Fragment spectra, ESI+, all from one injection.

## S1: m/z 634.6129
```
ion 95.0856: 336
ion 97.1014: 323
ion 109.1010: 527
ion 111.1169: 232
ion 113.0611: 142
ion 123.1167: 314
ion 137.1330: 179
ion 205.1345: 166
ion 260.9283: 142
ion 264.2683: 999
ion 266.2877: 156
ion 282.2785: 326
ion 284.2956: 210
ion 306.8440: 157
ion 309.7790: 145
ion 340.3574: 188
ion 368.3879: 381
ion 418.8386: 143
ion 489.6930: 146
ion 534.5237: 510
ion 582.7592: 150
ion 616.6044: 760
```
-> Lipid: Cer 18:1;O2/23:1 (C41H79NO3, [M+H]+). Elutes at 3798 s.
Fragment ions: 616.6044 C41H78NO2+ (H2O lost); 534.5237 C35H68NO2+ (C6H12O lost); 368.3879 C24H50NO+; 340.3574 C22H46NO+; 284.2956 C18H38NO+; 282.2785 C18H36NO+; 264.2683 C18H34N+; 137.1330 C10H17+; 123.1167 C9H15+; 111.1169 C8H15+; 109.1010 C8H13+; 97.1014 C7H13+; 95.0856 C7H11+

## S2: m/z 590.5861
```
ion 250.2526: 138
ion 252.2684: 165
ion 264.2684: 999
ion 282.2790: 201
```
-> Lipid: Cer 18:1;O2/21:0 (C39H77NO3, [M+H-H2O]+). Elutes at 3801 s.
Fragment ions: 282.2790 C18H36NO+; 264.2684 C18H34N+; 252.2684 C17H34N+; 250.2526 C17H32N+

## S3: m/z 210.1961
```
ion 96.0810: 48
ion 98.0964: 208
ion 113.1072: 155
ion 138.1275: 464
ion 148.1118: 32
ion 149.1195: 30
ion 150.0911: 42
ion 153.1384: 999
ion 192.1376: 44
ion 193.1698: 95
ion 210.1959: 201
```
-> Ion C12H24N3+, likely [M+H]+ of C12H23N3; structure open. Estimated probability 0.85. Elutes at 3804 s.
Fragment ions: 210.1959 C12H24N3+ precursor; 193.1698 C12H21N2+ (NH3 lost); 153.1384 C9H17N2+ (C3H7N lost); 138.1275 C9H16N+ (C3H8N2 lost); 113.1072 C6H13N2+ (C6H11N lost); 98.0964 C6H12N+ (C6H12N2 lost); 96.0810 C6H10N+ (C6H14N2 lost)

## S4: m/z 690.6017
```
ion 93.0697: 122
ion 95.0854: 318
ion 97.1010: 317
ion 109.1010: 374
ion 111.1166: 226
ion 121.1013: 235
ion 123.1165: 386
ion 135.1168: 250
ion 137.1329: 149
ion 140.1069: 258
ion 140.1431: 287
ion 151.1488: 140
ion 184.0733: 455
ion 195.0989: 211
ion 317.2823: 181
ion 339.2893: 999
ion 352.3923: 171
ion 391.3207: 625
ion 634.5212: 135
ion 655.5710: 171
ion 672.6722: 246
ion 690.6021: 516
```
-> Precursor ion composition C43H80NO5+; no structure assigned. Elutes at 3808 s.
Fragment ions: 690.6021 C43H80NO5+ precursor; 391.3207 C25H43O3+; 352.3923 C24H50N+; 339.2893 C21H39O3+; 317.2823 C22H37O+; 184.0733 C9H12O4+•; 151.1488 C11H19+; 137.1329 C10H17+; 135.1168 C10H15+; 123.1165 C9H15+; 121.1013 C9H13+; 111.1166 C8H15+; 109.1010 C8H13+; 97.1010 C7H13+; 95.0854 C7H11+; 93.0697 C7H9+

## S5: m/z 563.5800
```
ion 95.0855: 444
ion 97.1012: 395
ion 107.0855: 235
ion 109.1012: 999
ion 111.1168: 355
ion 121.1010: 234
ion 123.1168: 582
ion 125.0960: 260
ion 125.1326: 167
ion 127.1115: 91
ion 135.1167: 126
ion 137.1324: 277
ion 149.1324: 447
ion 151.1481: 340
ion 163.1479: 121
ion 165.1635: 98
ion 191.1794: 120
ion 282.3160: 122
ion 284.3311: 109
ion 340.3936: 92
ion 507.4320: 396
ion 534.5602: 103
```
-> Ion C38H75O2+, likely [M+H]+ of C38H74O2; structure open. Estimated probability 0.93. Elutes at 3818 s.
Fragment ions: 191.1794 C14H23+; 165.1635 C12H21+; 163.1479 C12H19+; 151.1481 C11H19+; 149.1324 C11H17+; 137.1324 C10H17+; 135.1167 C10H15+; 127.1115 C8H15O+; 125.1326 C9H17+; 125.0960 C8H13O+; 123.1168 C9H15+; 121.1010 C9H13+; 111.1168 C8H15+; 109.1012 C8H13+; 107.0855 C8H11+; 97.1012 C7H13+; 95.0855 C7H11+

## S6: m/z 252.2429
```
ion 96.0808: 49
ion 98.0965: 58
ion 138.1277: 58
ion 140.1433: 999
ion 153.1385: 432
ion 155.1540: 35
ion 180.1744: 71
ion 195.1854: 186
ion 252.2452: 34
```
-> Ion C15H30N3+, likely [M+H]+ of C15H29N3; structure open. Estimated probability 0.98. Elutes at 3822 s.
Fragment ions: 252.2452 C15H30N3+ precursor; 195.1854 C12H23N2+ (C3H7N lost); 180.1744 C12H22N+ (C3H8N2 lost); 153.1385 C9H17N2+ (C6H13N lost); 140.1433 C9H18N+ (C6H12N2 lost); 138.1277 C9H16N+ (C6H14N2 lost); 98.0965 C6H12N+ (C9H18N2 lost); 96.0808 C6H10N+ (C9H20N2 lost)

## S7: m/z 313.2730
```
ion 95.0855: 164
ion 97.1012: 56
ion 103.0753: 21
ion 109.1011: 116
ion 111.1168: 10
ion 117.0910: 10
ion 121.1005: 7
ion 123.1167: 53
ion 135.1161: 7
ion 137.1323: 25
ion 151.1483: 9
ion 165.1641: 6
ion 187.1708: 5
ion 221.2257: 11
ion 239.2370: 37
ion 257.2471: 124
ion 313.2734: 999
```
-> Composition C19H37O3+; not identified further. Likely class: Glycerolipids. Estimated probability 1.00. Elutes at 3834 s.
Fragment ions: 313.2734 C19H37O3+ precursor; 257.2471 C16H33O2+ (C3H4O lost); 239.2370 C16H31O+ (C3H6O2 lost); 221.2257 C16H29+ (C3H8O3 lost); 151.1483 C11H19+ (C8H18O3 lost); 137.1323 C10H17+ (C9H20O3 lost); 135.1161 C10H15+ (C9H22O3 lost); 123.1167 C9H15+ (C10H22O3 lost); 121.1005 C9H13+ (C10H24O3 lost); 117.0910 C6H13O2+ (C13H24O lost); 111.1168 C8H15+; 109.1011 C8H13+; 103.0753 C5H11O2+; 97.1012 C7H13+; 95.0855 C7H11+

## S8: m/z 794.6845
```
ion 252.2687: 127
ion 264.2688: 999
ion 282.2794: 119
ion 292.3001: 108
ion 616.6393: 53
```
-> Ion C48H92NO7+, likely [M+H-H2O]+ of C48H93NO8; structure open. Likely class: Sphingolipids. Estimated probability 0.98. Elutes at 3837 s.
Fragment ions: 616.6393 C42H82NO+ (C6H10O6 lost); 292.3001 C20H38N+; 282.2794 C18H36NO+; 264.2688 C18H34N+; 252.2687 C17H34N+

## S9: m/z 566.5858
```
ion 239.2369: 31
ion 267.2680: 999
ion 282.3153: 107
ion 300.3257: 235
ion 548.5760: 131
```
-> Ion C37H76NO2+, likely [M+H]+ of C37H75NO2; structure open. Estimated probability 0.91. Elutes at 3840 s.
Fragment ions: 548.5760 C37H74NO+ (H2O lost); 300.3257 C19H42NO+; 282.3153 C19H40N+; 267.2680 C18H35O+

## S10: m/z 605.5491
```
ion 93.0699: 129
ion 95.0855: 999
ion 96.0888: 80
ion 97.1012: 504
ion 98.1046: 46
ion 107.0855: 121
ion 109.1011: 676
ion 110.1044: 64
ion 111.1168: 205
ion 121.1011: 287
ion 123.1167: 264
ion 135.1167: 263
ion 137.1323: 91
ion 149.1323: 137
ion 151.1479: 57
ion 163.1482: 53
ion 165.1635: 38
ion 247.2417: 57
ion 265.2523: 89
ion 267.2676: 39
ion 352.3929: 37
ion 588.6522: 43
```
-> Ion C39H73O4+, likely [M+H-H2O]+ of C39H74O5; structure open. Likely class: Glycerolipids. Estimated probability 0.93. Elutes at 3840 s.
Fragment ions: 265.2523 C18H33O+; 247.2417 C18H31+; 163.1482 C12H19+; 151.1479 C11H19+; 149.1323 C11H17+; 137.1323 C10H17+; 135.1167 C10H15+; 123.1167 C9H15+; 121.1011 C9H13+; 111.1168 C8H15+; 109.1011 C8H13+; 107.0855 C8H11+; 97.1012 C7H13+; 95.0855 C7H11+; 93.0699 C7H9+

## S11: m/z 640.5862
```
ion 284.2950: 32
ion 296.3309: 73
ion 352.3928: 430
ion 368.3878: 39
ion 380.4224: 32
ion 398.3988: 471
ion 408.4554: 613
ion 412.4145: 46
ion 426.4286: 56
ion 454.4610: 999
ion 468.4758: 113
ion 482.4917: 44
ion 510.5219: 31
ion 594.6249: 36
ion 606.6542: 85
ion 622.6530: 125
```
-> Composition C39H78NO5+; not identified further. Estimated probability 0.99. Elutes at 3849 s.
Fragment ions: 482.4917 C31H64NO2+ (C8H14O3 lost); 468.4758 C30H62NO2+ (C9H16O3 lost); 454.4610 C29H60NO2+ (C10H18O3 lost); 426.4286 C27H56NO2+; 412.4145 C26H54NO2+; 408.4554 C28H58N+; 398.3988 C25H52NO2+; 352.3928 C24H50N+; 296.3309 C20H42N+

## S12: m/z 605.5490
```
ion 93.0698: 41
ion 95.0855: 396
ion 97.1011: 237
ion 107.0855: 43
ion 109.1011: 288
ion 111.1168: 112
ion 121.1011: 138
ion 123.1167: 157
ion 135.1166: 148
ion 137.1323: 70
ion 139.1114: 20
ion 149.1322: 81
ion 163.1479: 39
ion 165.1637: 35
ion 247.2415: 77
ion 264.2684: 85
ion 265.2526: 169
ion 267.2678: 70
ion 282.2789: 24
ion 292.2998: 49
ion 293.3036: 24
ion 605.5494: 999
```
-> Ion C39H73O4+, likely [M+H-H2O]+ of C39H74O5; structure open. Likely class: Glycerolipids. Estimated probability 0.94. Elutes at 3850 s.
Fragment ions: 605.5494 C39H73O4+ precursor; 267.2678 C18H35O+; 265.2526 C18H33O+; 247.2415 C18H31+; 165.1637 C12H21+; 163.1479 C12H19+; 149.1322 C11H17+; 139.1114 C9H15O+; 137.1323 C10H17+; 135.1166 C10H15+; 123.1167 C9H15+; 121.1011 C9H13+; 111.1168 C8H15+; 109.1011 C8H13+; 107.0855 C8H11+; 97.1011 C7H13+; 95.0855 C7H11+; 93.0698 C7H9+

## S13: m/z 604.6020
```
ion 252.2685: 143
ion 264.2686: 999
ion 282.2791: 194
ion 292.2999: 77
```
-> [M+H-H2O]+ of Cer 18:1;O2/22:0, C40H79NO3 (rule-based lipid annotation). Double-bond positions are not determined. Elutes at 3854 s.
Fragment ions: 292.2999 C20H38N+; 282.2791 C18H36NO+; 264.2686 C18H34N+; 252.2685 C17H34N+

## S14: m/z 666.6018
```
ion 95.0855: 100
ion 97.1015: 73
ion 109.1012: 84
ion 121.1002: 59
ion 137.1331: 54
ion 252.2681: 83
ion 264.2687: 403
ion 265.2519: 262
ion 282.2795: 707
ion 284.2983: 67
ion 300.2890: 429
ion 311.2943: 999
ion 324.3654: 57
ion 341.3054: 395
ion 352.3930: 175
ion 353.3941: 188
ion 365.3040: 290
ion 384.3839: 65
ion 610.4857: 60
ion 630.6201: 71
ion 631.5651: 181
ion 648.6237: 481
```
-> Composition C41H80NO5+; not identified further. Likely class: Glycerolipids. Estimated probability 1.00. Elutes at 3859 s.
Fragment ions: 631.5651 C41H75O4+ (H2O + NH3 lost); 384.3839 C24H50NO2+; 365.3040 C23H41O3+; 352.3930 C24H50N+; 341.3054 C21H41O3+; 311.2943 C20H39O2+; 300.2890 C18H38NO2+; 282.2795 C18H36NO+; 265.2519 C18H33O+; 264.2687 C18H34N+; 252.2681 C17H34N+; 137.1331 C10H17+; 121.1002 C9H13+; 109.1012 C8H13+; 97.1015 C7H13+; 95.0855 C7H11+

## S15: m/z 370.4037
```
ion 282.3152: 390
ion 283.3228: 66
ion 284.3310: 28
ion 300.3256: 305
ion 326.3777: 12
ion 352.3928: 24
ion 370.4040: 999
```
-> Composition C24H52NO+; not identified further. Likely class: Organonitrogen compounds. Estimated probability 0.99. Elutes at 3865 s.
Fragment ions: 370.4040 C24H52NO+ precursor; 352.3928 C24H50N+ (H2O lost); 300.3256 C19H42NO+ (C5H10 lost); 284.3310 C19H42N+ (C5H10O lost); 282.3152 C19H40N+ (C5H12O lost)

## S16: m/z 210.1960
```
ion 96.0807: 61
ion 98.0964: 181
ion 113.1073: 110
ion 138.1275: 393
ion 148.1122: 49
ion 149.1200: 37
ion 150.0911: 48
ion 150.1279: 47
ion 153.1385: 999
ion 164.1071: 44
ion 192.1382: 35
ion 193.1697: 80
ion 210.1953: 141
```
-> Ion C12H24N3+, likely [M+H]+ of C12H23N3; structure open. Estimated probability 0.85. Elutes at 3866 s.
Fragment ions: 210.1953 C12H24N3+ precursor; 193.1697 C12H21N2+ (NH3 lost); 153.1385 C9H17N2+ (C3H7N lost); 150.1279 C10H16N+ (C2H8N2 lost); 138.1275 C9H16N+ (C3H8N2 lost); 113.1073 C6H13N2+ (C6H11N lost); 98.0964 C6H12N+ (C6H12N2 lost); 96.0807 C6H10N+ (C6H14N2 lost)

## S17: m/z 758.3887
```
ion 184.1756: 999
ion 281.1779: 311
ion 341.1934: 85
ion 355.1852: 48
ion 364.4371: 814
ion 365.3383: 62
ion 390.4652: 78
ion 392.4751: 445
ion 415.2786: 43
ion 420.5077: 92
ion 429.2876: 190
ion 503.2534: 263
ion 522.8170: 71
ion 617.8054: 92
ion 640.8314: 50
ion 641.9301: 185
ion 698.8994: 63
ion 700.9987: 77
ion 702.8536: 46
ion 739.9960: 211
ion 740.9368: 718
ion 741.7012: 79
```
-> No annotation. Elutes at 3884 s.

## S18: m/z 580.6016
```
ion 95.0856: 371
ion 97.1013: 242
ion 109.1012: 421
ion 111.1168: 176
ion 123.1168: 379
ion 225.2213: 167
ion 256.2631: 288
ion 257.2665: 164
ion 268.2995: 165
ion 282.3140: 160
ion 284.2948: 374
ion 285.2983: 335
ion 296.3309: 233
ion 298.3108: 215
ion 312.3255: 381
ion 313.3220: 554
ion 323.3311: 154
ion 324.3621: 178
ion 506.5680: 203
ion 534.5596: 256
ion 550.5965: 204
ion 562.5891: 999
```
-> Ion C38H78NO2+, likely [M+H]+ of C38H77NO2; structure open. Estimated probability 0.91. Elutes at 3889 s.
Fragment ions: 562.5891 C38H76NO+ (H2O lost); 534.5596 C36H72NO+ (C2H6O lost); 506.5680 C35H72N+ (C3H6O2 lost); 324.3621 C22H46N+; 323.3311 C22H43O+; 312.3255 C20H42NO+; 298.3108 C19H40NO+; 296.3309 C20H42N+; 284.2948 C18H38NO+; 282.3140 C19H40N+; 268.2995 C18H38N+; 256.2631 C16H34NO+; 225.2213 C15H29O+; 123.1168 C9H15+; 111.1168 C8H15+; 109.1012 C8H13+; 97.1013 C7H13+; 95.0856 C7H11+

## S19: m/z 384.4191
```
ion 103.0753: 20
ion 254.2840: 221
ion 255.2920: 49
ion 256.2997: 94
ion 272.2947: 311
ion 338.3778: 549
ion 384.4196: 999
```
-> Composition C25H54NO+; not identified further. Likely class: Organonitrogen compounds. Estimated probability 0.96. Elutes at 3896 s.
Fragment ions: 384.4196 C25H54NO+ precursor; 338.3778 C23H48N+ (C2H6O lost); 272.2947 C17H38NO+ (C8H16 lost); 256.2997 C17H38N+ (C8H16O lost); 254.2840 C17H36N+ (C8H18O lost)

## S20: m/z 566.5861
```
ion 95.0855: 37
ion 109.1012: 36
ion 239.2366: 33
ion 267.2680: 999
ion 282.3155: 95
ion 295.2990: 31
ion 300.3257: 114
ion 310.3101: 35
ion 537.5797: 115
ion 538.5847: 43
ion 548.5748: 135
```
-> Ion C37H76NO2+, likely [M+H]+ of C37H75NO2; structure open. Estimated probability 0.91. Elutes at 3904 s.
Fragment ions: 548.5748 C37H74NO+ (H2O lost); 300.3257 C19H42NO+; 282.3155 C19H40N+; 267.2680 C18H35O+

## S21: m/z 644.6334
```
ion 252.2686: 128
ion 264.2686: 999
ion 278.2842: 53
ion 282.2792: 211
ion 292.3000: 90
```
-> Cer 18:1;O2/25:1, C43H83NO3, [M+H-H2O]+; ceramide by its class-specific fragments. Elutes at 3905 s.
Fragment ions: 292.3000 C20H38N+; 282.2792 C18H36NO+; 278.2842 C19H36N+; 264.2686 C18H34N+; 252.2686 C17H34N+

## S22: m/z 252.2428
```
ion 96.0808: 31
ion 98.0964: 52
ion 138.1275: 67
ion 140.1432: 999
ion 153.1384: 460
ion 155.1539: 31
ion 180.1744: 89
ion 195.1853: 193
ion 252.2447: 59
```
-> Ion C15H30N3+, likely [M+H]+ of C15H29N3; structure open. Estimated probability 0.98. Elutes at 3922 s.
Fragment ions: 252.2447 C15H30N3+ precursor; 195.1853 C12H23N2+ (C3H7N lost); 180.1744 C12H22N+ (C3H8N2 lost); 153.1384 C9H17N2+ (C6H13N lost); 140.1432 C9H18N+ (C6H12N2 lost); 138.1275 C9H16N+ (C6H14N2 lost); 98.0964 C6H12N+ (C9H18N2 lost)

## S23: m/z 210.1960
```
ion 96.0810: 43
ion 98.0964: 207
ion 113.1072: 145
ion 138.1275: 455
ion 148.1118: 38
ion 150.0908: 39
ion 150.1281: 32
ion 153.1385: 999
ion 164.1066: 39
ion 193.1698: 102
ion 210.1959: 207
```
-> Ion C12H24N3+, likely [M+H]+ of C12H23N3; structure open. Estimated probability 0.85. Elutes at 3927 s.
Fragment ions: 210.1959 C12H24N3+ precursor; 193.1698 C12H21N2+ (NH3 lost); 153.1385 C9H17N2+ (C3H7N lost); 138.1275 C9H16N+ (C3H8N2 lost); 113.1072 C6H13N2+ (C6H11N lost); 98.0964 C6H12N+ (C6H12N2 lost); 96.0810 C6H10N+ (C6H14N2 lost)

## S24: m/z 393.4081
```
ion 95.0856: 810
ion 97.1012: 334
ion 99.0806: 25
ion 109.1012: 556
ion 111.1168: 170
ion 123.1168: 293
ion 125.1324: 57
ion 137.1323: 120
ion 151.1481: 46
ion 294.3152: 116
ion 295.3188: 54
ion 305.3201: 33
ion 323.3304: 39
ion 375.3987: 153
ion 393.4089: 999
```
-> Ion C27H53O+, likely [M+H]+ of C27H52O; structure open. Estimated probability 0.86. Elutes at 3928 s.
Fragment ions: 393.4089 C27H53O+ precursor; 375.3987 C27H51+ (H2O lost); 323.3304 C22H43O+ (C5H10 lost); 305.3201 C22H41+ (C5H12O lost); 151.1481 C11H19+; 137.1323 C10H17+; 125.1324 C9H17+; 123.1168 C9H15+; 111.1168 C8H15+; 109.1012 C8H13+; 97.1012 C7H13+; 95.0856 C7H11+
Chance of each structure for C27H52O [M+H]+: 0.09 heptacos-18-en-2-one, CCCCCCCCC=CCCCCCCCCCCCCCCCC(C)=O; 0.04 CCCCCCCCC=CCCCCCCCCCCCC(=O)CCCCC (in silico); 0.03 heptacos-18-en-10-one, CCCCCCCCC=CCCCCCCCC(=O)CCCCCCCCC; 0.03 CCCCCCCCC=CCCCCCCCCCCCCCC(=O)CCC (in silico); 0.81 none of these

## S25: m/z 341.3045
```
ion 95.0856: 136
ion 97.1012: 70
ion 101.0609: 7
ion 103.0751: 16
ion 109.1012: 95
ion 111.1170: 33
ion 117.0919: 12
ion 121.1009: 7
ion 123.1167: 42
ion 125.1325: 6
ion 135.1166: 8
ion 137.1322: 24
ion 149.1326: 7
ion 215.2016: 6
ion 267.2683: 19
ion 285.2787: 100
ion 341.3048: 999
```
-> Composition C21H41O3+; not identified further. Likely class: Glycerolipids. Estimated probability 1.00. Elutes at 3943 s.
Fragment ions: 341.3048 C21H41O3+ precursor; 285.2787 C18H37O2+ (C3H4O lost); 267.2683 C18H35O+ (C3H6O2 lost); 215.2016 C13H27O2+ (C8H14O lost); 149.1326 C11H17+ (C10H24O3 lost); 137.1322 C10H17+; 135.1166 C10H15+; 125.1325 C9H17+; 123.1167 C9H15+; 121.1009 C9H13+; 117.0919 C6H13O2+; 111.1170 C8H15+; 109.1012 C8H13+; 103.0751 C5H11O2+; 97.1012 C7H13+; 95.0856 C7H11+

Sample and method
Species: Homo sapiens
Instrument: LTQ Orbitrap Velos
Time: 36 h
Method: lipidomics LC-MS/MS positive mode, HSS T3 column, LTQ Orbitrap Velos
Material: primary human airway epithelial cells
Treatment: mock infection
Project: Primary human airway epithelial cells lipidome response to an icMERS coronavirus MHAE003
